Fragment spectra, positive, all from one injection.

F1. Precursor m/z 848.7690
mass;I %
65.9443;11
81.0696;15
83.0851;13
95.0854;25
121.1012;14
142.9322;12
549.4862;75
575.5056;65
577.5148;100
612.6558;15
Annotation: Lipid: TG 50:2 (C53H98O6, [M+NH4]+). Elutes at 29.1 min. Collision energy 30.
Annotated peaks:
  549.4862 C35H65O4+
  121.1012 C9H13+
  95.0854 C7H11+
  83.0851 C6H11+
  81.0696 C6H9+

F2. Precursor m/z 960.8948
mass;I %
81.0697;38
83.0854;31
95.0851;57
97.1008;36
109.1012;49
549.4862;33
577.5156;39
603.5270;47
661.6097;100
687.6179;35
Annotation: Likely formula C61H114O6 ([M+NH4]+, ion C61H118NO6+). Estimated probability 0.96. Elutes at 28.6 min. Collision energy 30.
Annotated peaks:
  661.6097 C43H81O4+
  577.5156 C37H69O4+
  549.4862 C35H65O4+
  109.1012 C8H13+
  97.1008 C7H13+
  95.0851 C7H11+
  83.0854 C6H11+
  81.0697 C6H9+

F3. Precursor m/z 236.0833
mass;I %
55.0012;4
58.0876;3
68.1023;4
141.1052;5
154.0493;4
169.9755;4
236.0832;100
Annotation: Not annotated. Elutes at 28.8 min. Collision energy 30.

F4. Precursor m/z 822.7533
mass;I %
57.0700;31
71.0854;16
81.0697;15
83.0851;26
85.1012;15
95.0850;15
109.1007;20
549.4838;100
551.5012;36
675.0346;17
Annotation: Level 3: TG 48:1 | C51H96O6 | [M+NH4]+. Elutes at 28.9 min. Collision energy 30.
Annotated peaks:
  551.5012 C35H67O4+
  109.1007 C8H13+
  95.0850 C7H11+
  85.1012 C6H13+
  83.0851 C6H11+
  81.0697 C6H9+
  71.0854 C5H11+
  57.0700 C4H9+

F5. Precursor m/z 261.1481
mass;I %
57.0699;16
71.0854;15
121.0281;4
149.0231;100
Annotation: Ion formula C16H21O3+; adduct and structure open. Estimated probability 1.00. Elutes at 29.1 min. Collision energy 30.
Annotated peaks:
  149.0231 C8H5O3+
  71.0854 C5H11+
  57.0699 C4H9+

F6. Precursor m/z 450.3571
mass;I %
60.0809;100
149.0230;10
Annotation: Ion formula C27H48NO4+; adduct and structure open. Estimated probability 0.97. Elutes at 28.7 min. Collision energy 30.
Annotated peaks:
  149.0230 C8H5O3+
  60.0809 C3H10N+

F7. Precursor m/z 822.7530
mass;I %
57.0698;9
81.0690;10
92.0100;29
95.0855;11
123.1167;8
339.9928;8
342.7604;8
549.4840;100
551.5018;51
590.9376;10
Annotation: triacylglycerol; TG 48:1; C51H96O6; [M+NH4]+. Only the total of carbons and double bonds is known. Elutes at 29.1 min. Collision energy 30.
Annotated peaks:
  551.5018 C35H67O4+
  123.1167 C9H15+
  95.0855 C7H11+
  81.0690 C6H9+
  57.0698 C4H9+

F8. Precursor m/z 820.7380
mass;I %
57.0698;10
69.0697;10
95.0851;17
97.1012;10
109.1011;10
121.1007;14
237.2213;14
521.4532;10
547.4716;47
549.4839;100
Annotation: Lipid: TG 48:2 (C51H94O6, [M+NH4]+). Elutes at 28.7 min. Collision energy 30.
Annotated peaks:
  547.4716 C35H63O4+
  237.2213 C16H29O+
  121.1007 C9H13+
  109.1011 C8H13+
  97.1012 C7H13+
  95.0851 C7H11+
  69.0697 C5H9+
  57.0698 C4H9+

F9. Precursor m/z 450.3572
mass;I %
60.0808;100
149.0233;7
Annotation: Ion formula C27H48NO4+; adduct and structure open. Estimated probability 0.97. Elutes at 28.6 min. Collision energy 30.
Annotated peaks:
  149.0233 C8H5O3+
  60.0808 C3H10N+

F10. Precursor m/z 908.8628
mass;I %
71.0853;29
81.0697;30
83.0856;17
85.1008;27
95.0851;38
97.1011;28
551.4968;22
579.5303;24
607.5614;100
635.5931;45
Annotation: Level 3: TG 54:0 | C57H110O6 | [M+NH4]+. Elutes at 28.7 min. Collision energy 30.
Annotated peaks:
  97.1011 C7H13+
  95.0851 C7H11+
  85.1008 C6H13+
  83.0856 C6H11+
  81.0697 C6H9+
  71.0853 C5H11+

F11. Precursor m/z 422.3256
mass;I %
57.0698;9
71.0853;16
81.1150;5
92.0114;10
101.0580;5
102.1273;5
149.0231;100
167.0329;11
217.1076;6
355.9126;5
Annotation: Likely formula C25H40O4 ([M+NH4]+, ion C25H44NO4+). Class: Benzene and substituted derivatives. Estimated probability 0.91. Elutes at 28.8 min. Collision energy 30.
Annotated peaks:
  167.0329 C8H7O4+
  149.0231 C8H5O3+
  71.0853 C5H11+
  57.0698 C4H9+

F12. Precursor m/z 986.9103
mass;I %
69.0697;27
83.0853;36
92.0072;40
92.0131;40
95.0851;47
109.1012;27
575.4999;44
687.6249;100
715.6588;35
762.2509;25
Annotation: Ion formula C63H120NO6+; adduct and structure open. Class: Glycerolipids. Estimated probability 0.97. Elutes at 28.4 min. Collision energy 30.
Annotated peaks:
  715.6588 C47H87O4+
  687.6249 C45H83O4+
  109.1012 C8H13+
  95.0851 C7H11+
  83.0853 C6H11+
  69.0697 C5H9+

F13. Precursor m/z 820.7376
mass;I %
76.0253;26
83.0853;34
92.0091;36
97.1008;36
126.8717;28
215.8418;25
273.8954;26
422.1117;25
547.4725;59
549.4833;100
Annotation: Level 3: TG 48:2 | C51H94O6 | [M+NH4]+. Elutes at 28.5 min. Collision energy 30.
Annotated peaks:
  547.4725 C35H63O4+
  97.1008 C7H13+
  83.0853 C6H11+

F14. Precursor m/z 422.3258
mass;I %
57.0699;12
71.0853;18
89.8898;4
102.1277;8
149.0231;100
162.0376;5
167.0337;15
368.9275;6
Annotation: Likely formula C25H40O4 ([M+NH4]+, ion C25H44NO4+). Estimated probability 0.93. Elutes at 29.3 min. Collision energy 30.
Annotated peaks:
  167.0337 C8H7O4+
  149.0231 C8H5O3+
  71.0853 C5H11+
  57.0699 C4H9+

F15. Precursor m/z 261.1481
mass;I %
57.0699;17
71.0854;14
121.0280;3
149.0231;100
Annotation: Ion formula C16H21O3+; adduct and structure open. Class: Benzene and substituted derivatives. Estimated probability 1.00. Elutes at 28.8 min. Collision energy 30.
Annotated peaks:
  149.0231 C8H5O3+
  71.0854 C5H11+
  57.0699 C4H9+

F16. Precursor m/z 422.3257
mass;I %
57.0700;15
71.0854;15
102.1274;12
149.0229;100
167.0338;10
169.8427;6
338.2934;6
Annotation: Likely formula C25H40O4 ([M+NH4]+, ion C25H44NO4+). Class: Benzene and substituted derivatives. Estimated probability 0.93. Elutes at 28.9 min. Collision energy 30.
Annotated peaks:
  167.0338 C8H7O4+
  149.0229 C8H5O3+
  71.0854 C5H11+
  57.0700 C4H9+

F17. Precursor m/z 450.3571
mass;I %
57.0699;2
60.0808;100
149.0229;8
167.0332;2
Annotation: Ion formula C27H48NO4+; adduct and structure open. Estimated probability 0.97. Elutes at 28.8 min. Collision energy 30.
Annotated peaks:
  149.0229 C8H5O3+
  60.0808 C3H10N+

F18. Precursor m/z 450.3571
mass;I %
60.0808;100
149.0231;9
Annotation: Ion formula C27H48NO4+; adduct and structure open. Estimated probability 0.97. Elutes at 28.5 min. Collision energy 30.
Annotated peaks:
  149.0231 C8H5O3+
  60.0808 C3H10N+

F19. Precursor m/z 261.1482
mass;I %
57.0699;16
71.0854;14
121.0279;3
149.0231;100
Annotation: Ion formula C16H21O3+; adduct and structure open. Estimated probability 1.00. Elutes at 28.4 min. Collision energy 30.
Annotated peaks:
  149.0231 C8H5O3+
  71.0854 C5H11+
  57.0699 C4H9+

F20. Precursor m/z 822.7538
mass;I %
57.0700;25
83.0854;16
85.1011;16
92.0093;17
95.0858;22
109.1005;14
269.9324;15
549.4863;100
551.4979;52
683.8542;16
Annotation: Likely formula C51H96O6 ([M+NH4]+, ion C51H100NO6+). Estimated probability 0.97. Elutes at 28.7 min. Collision energy 30.
Annotated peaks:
  549.4863 C35H65O4+
  109.1005 C8H13+
  95.0858 C7H11+
  85.1011 C6H13+
  83.0854 C6H11+
  57.0700 C4H9+

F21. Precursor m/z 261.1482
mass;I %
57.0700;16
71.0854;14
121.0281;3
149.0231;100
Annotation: Ion formula C16H21O3+; adduct and structure open. Estimated probability 1.00. Elutes at 29.2 min. Collision energy 30.
Annotated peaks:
  149.0231 C8H5O3+
  71.0854 C5H11+
  57.0700 C4H9+

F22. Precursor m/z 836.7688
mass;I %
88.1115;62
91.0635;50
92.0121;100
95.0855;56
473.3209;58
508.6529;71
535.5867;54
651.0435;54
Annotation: Ion formula C52H102NO6+; adduct and structure open. Estimated probability 0.91. Elutes at 29.0 min. Collision energy 30.
Annotated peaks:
  95.0855 C7H11+

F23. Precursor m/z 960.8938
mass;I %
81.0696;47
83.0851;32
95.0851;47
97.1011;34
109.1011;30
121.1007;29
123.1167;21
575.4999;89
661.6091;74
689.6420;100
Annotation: Ion formula C61H118NO6+; adduct and structure open. Class: Glycerolipids. Estimated probability 0.99. Elutes at 28.7 min. Collision energy 30.
Annotated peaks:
  689.6420 C45H85O4+
  661.6091 C43H81O4+
  123.1167 C9H15+
  121.1007 C9H13+
  109.1011 C8H13+
  97.1011 C7H13+
  95.0851 C7H11+
  83.0851 C6H11+
  81.0696 C6H9+

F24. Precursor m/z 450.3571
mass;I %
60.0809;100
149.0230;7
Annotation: Ion formula C27H48NO4+; adduct and structure open. Estimated probability 0.97. Elutes at 29.0 min. Collision energy 30.
Annotated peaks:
  149.0230 C8H5O3+
  60.0809 C3H10N+

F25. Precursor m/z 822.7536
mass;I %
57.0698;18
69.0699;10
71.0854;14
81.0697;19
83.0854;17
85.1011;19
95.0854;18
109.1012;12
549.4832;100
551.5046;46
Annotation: Level 3: TG 48:1 | C51H96O6 | [M+NH4]+. Elutes at 28.6 min. Collision energy 30.
Annotated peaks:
  109.1012 C8H13+
  95.0854 C7H11+
  85.1011 C6H13+
  83.0854 C6H11+
  81.0697 C6H9+
  71.0854 C5H11+
  69.0699 C5H9+
  57.0698 C4H9+

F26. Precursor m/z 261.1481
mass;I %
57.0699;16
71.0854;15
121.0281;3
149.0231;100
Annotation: Ion formula C16H21O3+; adduct and structure open. Class: Benzene and substituted derivatives. Estimated probability 1.00. Elutes at 28.9 min. Collision energy 30.
Annotated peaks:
  149.0231 C8H5O3+
  71.0854 C5H11+
  57.0699 C4H9+

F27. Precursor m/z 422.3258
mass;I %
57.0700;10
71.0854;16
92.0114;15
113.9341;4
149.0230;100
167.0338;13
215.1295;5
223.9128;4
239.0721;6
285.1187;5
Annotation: Likely formula C25H40O4 ([M+NH4]+, ion C25H44NO4+). Class: Benzene and substituted derivatives. Estimated probability 0.92. Elutes at 28.6 min. Collision energy 30.
Annotated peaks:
  167.0338 C8H7O4+
  149.0230 C8H5O3+
  71.0854 C5H11+
  57.0700 C4H9+

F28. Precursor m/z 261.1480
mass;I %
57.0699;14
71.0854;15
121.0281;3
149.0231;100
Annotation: Ion formula C16H21O3+; adduct and structure open. Class: Benzene and substituted derivatives. Estimated probability 1.00. Elutes at 28.5 min. Collision energy 30.
Annotated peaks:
  149.0231 C8H5O3+
  71.0854 C5H11+
  57.0699 C4H9+

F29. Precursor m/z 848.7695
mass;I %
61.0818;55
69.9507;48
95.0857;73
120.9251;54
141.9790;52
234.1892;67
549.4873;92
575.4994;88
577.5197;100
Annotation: Level 3: TG 50:2 | C53H98O6 | [M+NH4]+. Only the total of carbons and double bonds is known. Elutes at 28.9 min. Collision energy 30.
Annotated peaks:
  549.4873 C35H65O4+
  95.0857 C7H11+

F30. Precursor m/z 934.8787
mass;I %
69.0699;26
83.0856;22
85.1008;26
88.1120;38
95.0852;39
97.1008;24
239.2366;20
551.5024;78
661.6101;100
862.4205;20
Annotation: Ion formula C59H116NO6+; adduct and structure open. Estimated probability 1.00. Elutes at 28.5 min. Collision energy 30.
Annotated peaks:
  661.6101 C43H81O4+
  551.5024 C35H67O4+
  239.2366 C16H31O+
  97.1008 C7H13+
  95.0852 C7H11+
  85.1008 C6H13+
  83.0856 C6H11+
  69.0699 C5H9+

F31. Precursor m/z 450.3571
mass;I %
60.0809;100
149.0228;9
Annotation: Best ion formula, uncertain: C27H48NO4+. Estimated probability 0.56. Elutes at 28.9 min. Collision energy 30.
Annotated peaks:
  149.0228 C8H5O3+
  60.0809 C3H10N+

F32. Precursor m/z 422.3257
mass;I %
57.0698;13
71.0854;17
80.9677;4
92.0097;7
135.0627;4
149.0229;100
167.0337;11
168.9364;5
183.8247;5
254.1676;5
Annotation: Likely formula C25H40O4 ([M+NH4]+, ion C25H44NO4+). Estimated probability 0.93. Elutes at 28.5 min. Collision energy 30.
Annotated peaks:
  167.0337 C8H7O4+
  149.0229 C8H5O3+
  71.0854 C5H11+
  57.0698 C4H9+

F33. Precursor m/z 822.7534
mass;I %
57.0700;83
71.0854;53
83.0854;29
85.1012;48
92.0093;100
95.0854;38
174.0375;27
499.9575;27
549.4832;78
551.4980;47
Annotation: Likely formula C51H96O6 ([M+NH4]+, ion C51H100NO6+). Estimated probability 0.96. Elutes at 28.5 min. Collision energy 30.
Annotated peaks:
  95.0854 C7H11+
  85.1012 C6H13+
  83.0854 C6H11+
  71.0854 C5H11+
  57.0700 C4H9+

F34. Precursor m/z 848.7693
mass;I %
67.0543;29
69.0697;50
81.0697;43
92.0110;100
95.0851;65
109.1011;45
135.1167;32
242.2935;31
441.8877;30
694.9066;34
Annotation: Likely formula C53H98O6 ([M+NH4]+, ion C53H102NO6+). Estimated probability 1.00. Elutes at 29.2 min. Collision energy 30.
Annotated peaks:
  135.1167 C10H15+
  109.1011 C8H13+
  95.0851 C7H11+
  81.0697 C6H9+
  69.0697 C5H9+
  67.0543 C5H7+

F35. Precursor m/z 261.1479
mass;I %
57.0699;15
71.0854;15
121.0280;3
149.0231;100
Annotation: Ion formula C16H21O3+; adduct and structure open. Class: Benzene and substituted derivatives. Estimated probability 1.00. Elutes at 28.7 min. Collision energy 30.
Annotated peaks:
  149.0231 C8H5O3+
  71.0854 C5H11+
  57.0699 C4H9+

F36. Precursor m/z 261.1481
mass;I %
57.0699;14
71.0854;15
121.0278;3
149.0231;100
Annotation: Ion formula C16H21O3+; adduct and structure open. Estimated probability 1.00. Elutes at 28.6 min. Collision energy 30.
Annotated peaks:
  149.0231 C8H5O3+
  71.0854 C5H11+
  57.0699 C4H9+

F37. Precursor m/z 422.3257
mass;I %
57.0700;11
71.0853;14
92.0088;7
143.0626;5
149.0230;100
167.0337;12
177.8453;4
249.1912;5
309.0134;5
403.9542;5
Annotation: Likely formula C25H40O4 ([M+NH4]+, ion C25H44NO4+). Estimated probability 0.92. Elutes at 29.0 min. Collision energy 30.
Annotated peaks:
  167.0337 C8H7O4+
  149.0230 C8H5O3+
  71.0853 C5H11+
  57.0700 C4H9+

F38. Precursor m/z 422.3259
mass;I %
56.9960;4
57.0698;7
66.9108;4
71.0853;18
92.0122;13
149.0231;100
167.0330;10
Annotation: Likely formula C25H40O4 ([M+NH4]+, ion C25H44NO4+). Estimated probability 0.93. Elutes at 29.2 min. Collision energy 30.
Annotated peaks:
  167.0330 C8H7O4+
  149.0231 C8H5O3+
  71.0853 C5H11+
  57.0698 C4H9+
  56.9960 C2HO2+

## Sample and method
Source: Mus musculus
Instrument: Thermo Q Exactive Orbitrap
Sample metadata: material: differentiated adipocytes (cultured cells); dose: 100 uM; time: 96 h; treatment: even-chain fatty acid mix (FA 16:0, FA 16:1(9Z)); genotype: wild type; strain: 3T3-L1
Data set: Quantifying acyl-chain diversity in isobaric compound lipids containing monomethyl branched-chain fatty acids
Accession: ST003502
